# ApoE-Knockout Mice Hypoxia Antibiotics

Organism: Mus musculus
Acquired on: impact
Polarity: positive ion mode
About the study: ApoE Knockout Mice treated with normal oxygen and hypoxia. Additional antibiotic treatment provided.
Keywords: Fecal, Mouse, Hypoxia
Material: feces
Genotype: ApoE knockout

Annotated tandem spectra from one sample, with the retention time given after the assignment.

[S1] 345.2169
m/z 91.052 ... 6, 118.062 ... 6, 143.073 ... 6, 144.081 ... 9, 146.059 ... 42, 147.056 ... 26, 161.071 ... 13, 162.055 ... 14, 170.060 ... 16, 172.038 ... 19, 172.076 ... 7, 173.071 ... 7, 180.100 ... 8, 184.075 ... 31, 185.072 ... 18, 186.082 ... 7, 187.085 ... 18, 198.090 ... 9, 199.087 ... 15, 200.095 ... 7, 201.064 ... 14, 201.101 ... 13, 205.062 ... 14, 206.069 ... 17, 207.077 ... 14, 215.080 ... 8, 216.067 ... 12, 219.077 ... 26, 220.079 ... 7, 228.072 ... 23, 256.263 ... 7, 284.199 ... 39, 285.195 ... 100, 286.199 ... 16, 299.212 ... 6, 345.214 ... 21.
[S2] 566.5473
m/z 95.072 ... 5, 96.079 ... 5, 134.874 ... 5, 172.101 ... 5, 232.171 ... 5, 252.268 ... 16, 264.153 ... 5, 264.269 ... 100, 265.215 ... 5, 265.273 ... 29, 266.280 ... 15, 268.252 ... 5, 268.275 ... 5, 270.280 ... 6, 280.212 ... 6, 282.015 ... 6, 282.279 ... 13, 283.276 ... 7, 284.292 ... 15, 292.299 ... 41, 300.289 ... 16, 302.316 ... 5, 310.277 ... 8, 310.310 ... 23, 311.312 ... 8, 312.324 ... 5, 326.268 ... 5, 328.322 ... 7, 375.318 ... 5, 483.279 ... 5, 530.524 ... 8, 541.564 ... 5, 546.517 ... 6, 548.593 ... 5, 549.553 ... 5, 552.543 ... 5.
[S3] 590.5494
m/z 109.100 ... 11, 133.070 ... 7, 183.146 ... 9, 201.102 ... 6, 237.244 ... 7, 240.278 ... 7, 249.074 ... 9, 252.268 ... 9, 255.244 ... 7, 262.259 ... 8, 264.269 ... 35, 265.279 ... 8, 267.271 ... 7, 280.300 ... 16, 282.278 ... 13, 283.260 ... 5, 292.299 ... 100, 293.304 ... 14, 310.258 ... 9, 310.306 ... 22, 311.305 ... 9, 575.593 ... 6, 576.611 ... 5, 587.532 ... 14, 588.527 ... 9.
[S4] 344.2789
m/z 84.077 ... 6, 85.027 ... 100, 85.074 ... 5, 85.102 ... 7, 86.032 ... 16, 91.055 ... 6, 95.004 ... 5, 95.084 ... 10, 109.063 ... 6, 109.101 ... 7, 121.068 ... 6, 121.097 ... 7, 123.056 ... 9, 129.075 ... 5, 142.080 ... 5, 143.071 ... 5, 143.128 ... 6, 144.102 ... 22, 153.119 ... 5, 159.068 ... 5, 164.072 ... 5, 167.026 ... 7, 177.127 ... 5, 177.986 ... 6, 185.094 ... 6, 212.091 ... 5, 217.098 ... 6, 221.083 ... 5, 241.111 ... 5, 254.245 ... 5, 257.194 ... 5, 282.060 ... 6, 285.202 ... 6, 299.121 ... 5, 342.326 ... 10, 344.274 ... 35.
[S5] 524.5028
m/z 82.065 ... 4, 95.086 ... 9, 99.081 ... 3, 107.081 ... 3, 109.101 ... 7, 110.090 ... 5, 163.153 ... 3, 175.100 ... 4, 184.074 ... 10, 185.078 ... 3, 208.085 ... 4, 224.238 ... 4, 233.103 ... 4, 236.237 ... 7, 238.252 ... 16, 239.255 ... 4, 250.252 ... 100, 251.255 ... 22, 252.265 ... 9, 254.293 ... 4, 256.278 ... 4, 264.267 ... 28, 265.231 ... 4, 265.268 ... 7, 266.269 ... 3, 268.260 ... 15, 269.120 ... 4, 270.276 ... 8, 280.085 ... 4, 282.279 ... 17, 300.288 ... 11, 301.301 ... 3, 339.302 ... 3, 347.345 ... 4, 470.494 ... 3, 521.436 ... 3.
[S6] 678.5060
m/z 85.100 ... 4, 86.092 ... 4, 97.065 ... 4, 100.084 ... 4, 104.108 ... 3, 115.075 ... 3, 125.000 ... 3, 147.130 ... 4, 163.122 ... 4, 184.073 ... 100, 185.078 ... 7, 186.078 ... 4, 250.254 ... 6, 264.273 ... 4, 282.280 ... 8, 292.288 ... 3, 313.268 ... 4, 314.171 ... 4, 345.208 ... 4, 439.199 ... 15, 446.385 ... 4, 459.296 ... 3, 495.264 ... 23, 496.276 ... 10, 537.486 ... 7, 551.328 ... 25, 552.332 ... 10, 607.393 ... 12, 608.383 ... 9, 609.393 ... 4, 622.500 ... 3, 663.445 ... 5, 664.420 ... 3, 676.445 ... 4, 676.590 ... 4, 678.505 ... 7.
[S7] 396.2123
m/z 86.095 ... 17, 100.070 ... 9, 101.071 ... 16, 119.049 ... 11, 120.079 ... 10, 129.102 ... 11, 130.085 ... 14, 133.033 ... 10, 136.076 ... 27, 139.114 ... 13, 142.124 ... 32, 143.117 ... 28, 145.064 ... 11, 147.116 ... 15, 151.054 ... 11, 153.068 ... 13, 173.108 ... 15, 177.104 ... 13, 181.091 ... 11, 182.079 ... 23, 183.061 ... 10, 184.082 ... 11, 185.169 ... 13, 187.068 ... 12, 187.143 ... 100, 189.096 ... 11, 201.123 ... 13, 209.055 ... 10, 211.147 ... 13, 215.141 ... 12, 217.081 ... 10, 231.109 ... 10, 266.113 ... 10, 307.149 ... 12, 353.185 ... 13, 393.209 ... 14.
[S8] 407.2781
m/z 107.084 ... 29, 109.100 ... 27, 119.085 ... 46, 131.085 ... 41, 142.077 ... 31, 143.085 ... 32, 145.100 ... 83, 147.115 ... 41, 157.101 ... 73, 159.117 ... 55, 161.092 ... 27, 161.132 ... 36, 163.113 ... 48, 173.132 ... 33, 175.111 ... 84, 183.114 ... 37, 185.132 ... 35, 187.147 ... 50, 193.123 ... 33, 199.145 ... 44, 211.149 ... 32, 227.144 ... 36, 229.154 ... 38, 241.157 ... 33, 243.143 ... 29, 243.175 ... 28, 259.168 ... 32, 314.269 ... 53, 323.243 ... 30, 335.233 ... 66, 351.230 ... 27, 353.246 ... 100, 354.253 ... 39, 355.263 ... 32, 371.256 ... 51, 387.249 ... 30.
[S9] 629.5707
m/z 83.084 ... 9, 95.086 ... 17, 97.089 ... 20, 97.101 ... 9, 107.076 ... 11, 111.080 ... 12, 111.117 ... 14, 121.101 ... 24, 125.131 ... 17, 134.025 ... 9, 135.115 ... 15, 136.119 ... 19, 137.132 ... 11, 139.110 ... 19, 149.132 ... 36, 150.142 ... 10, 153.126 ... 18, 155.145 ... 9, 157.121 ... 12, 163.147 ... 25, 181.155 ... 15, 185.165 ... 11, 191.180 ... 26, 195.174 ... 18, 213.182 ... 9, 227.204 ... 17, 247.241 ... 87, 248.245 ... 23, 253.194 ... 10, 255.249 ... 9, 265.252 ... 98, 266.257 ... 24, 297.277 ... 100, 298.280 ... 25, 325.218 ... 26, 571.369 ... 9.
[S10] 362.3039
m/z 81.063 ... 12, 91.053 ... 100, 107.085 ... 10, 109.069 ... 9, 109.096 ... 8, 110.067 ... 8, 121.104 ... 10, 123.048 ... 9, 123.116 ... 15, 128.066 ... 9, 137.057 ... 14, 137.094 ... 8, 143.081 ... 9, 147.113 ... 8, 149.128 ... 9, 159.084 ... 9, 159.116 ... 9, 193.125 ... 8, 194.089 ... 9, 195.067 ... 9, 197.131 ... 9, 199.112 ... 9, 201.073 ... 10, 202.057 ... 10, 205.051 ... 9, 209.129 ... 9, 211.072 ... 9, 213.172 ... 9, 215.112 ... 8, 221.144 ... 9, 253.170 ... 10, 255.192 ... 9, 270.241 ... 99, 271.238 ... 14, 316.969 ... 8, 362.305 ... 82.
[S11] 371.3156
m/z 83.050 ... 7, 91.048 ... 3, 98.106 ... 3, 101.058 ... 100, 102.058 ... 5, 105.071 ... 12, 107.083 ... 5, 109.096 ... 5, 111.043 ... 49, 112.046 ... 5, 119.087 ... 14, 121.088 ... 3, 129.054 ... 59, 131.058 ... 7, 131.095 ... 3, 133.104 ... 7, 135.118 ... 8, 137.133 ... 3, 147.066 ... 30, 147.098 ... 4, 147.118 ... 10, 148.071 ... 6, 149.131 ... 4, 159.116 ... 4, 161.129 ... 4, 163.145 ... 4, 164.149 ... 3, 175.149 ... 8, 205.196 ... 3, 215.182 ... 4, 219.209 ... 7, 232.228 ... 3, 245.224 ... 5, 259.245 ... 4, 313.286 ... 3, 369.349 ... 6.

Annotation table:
S1 (345.2169): Best formula C20H28N2O3 as [M+H]+; not identified further. Retention 2.8 min.
Peak assignments: 345.214: C20H29N2O3+ precursor; 299.212: C19H27N2O+ (CH2O2 lost); 285.195: C18H25N2O+ (C2H4O2 lost); 284.199: C19H26NO+ (CH3NO2 lost); 219.077: C11H11N2O3+; 215.080: C12H11N2O2+; 206.069: C10H10N2O3+•; 201.101: C12H13N2O+; 201.064: C11H9N2O2+; 199.087: C12H11N2O+; 198.090: C13H12NO+; 187.085: C11H11N2O+; 184.075: C12H10NO+; 180.100: C10H14NO2+; 173.071: C10H9N2O+; 172.038: C10H6NO2+; 170.060: C11H8NO+; 162.055: C9H8NO2+; 161.071: C9H9N2O+; 146.059: C9H8NO+; 144.081: C10H10N+
S2 (566.5473): Level 3: Cer 36:1;O2 | C36H71NO3 | [M+H]+. Retention 7.1 min.
Peak assignments: 326.268: C19H36NO3+; 312.324: C20H42NO+; 310.310: C20H40NO+; 300.289: C18H38NO2+; 292.299: C20H38N+; 284.292: C18H38NO+; 282.279: C18H36NO+; 265.215: C17H29O2+; 252.268: C17H34N+
S3 (590.5494): ceramide; Cer 38:3;O2; C38H71NO3; [M+H]+. Retention 7.7 min.
Peak assignments: 292.299: C20H38N+; 282.278: C18H36NO+; 280.300: C19H38N+; 252.268: C17H34N+; 109.100: C8H13+
S4 (344.2789): Ion formula C19H38NO4+; adduct and structure open. Likely class: Fatty Acyls. Retention 2.9 min.
Peak assignments: 344.274: C19H38NO4+ precursor; 177.127: C12H17O+; 144.102: C7H14NO2+; 109.101: C8H13+; 85.027: C4H5O2+
S5 (524.5028): Ion C33H66NO3+, likely [M+H]+ of C33H65NO3; structure open. Likely class: Sphingolipids. Retention 6.7 min.
Peak assignments: 300.288: C18H38NO2+; 282.279: C18H36NO+; 264.267: C18H34N+; 250.252: C17H32N+; 238.252: C16H32N+; 236.237: C16H30N+; 109.101: C8H13+; 82.065: C5H8N+
S6 (678.5060): Ion formula C36H73NO8P+; adduct and structure open. Likely class: Glycerophospholipids. (p = 1.00). Retention 7.1 min.
Peak assignments: 678.505: C36H73NO8P+ precursor; 537.486: C34H65O4+; 184.073: C5H15NO4P+; 97.065: C6H9O+
S7 (396.2123): Ion formula C19H30N3O6+; adduct and structure open. (p = 0.91). Retention 1.8 min.
Possible structures for C19H29N3O6 [M+H]+ (probability): 10% Thr-Ile-Tyr, CCC(C)C(NC(=O)C(N)C(C)O)C(=O)NC(Cc1ccc(O)cc1)C(=O)O; 5% Leu-Thr-Tyr, CC(C)CC(N)C(=O)NC(C(=O)NC(Cc1ccc(O)cc1)C(=O)O)C(C)O; 5% Thr-Leu-Tyr, CC(C)CC(NC(=O)C(N)C(C)O)C(=O)NC(Cc1ccc(O)cc1)C(=O)O; 80% not listed
Peak assignments: 266.113: C12H16N3O4+; 217.081: C8H13N2O5+; 215.141: C13H17N3+•; 211.147: C16H19+; 209.055: C9H9N2O4+; 201.123: C9H17N2O3+; 187.143: C9H19N2O2+; 184.082: C5H14NO6+; 151.054: C12H7+; 147.116: C11H15+; 145.064: C10H9O+; 143.117: C7H15N2O+; 136.076: C8H10NO+; 129.102: C6H13N2O+; 119.049: C8H7O+; 101.071: C4H9N2O+
S8 (407.2781): Ion formula C24H39O5+; adduct and structure open. Likely class: Steroids and steroid derivatives. (p = 1.00). Retention 2.4 min.
Peak assignments: 371.256: C24H35O3+ (2 H2O lost); 354.253: C24H34O2+•; 353.246: C24H33O2+ (3 H2O lost); 259.168: C17H23O2+; 187.147: C14H19+; 185.132: C14H17+; 175.111: C12H15O+; 173.132: C13H17+; 161.132: C12H17+; 159.117: C12H15+; 157.101: C12H13+; 145.100: C11H13+; 143.085: C11H11+; 142.077: C11H10+•; 131.085: C10H11+; 119.085: C9H11+
S9 (629.5707): Ion formula C38H77O6+; adduct and structure open. Likely class: Fatty Acyls. Retention 5.7 min.
Peak assignments: 297.277: C19H37O2+; 265.252: C18H33O+; 253.194: C19H25+; 247.241: C18H31+; 195.174: C13H23O+; 163.147: C12H19+; 157.121: C9H17O2+; 153.126: C10H17O+; 149.132: C11H17+; 139.110: C9H15O+; 137.132: C10H17+; 121.101: C9H13+; 111.117: C8H15+; 111.080: C7H11O+; 97.101: C7H13+; 95.086: C7H11+; 83.084: C6H11+
S10 (362.3039): Ion formula C23H40NO2+; adduct and structure open. Retention 2.7 min.
Peak assignments: 362.305: C23H40NO2+ precursor; 270.241: C16H32NO2+ (C7H8 lost); 197.131: C15H17+; 159.116: C12H15+; 123.116: C9H15+; 107.085: C8H11+; 91.053: C7H7+
S11 (371.3156): Ion formula C22H43O4+; adduct and structure open. (p = 0.98). Retention 6.8 min.
Peak assignments: 159.116: C12H15+; 149.131: C11H17+; 129.054: C6H9O3+; 111.043: C6H7O2+; 101.058: C5H9O2+
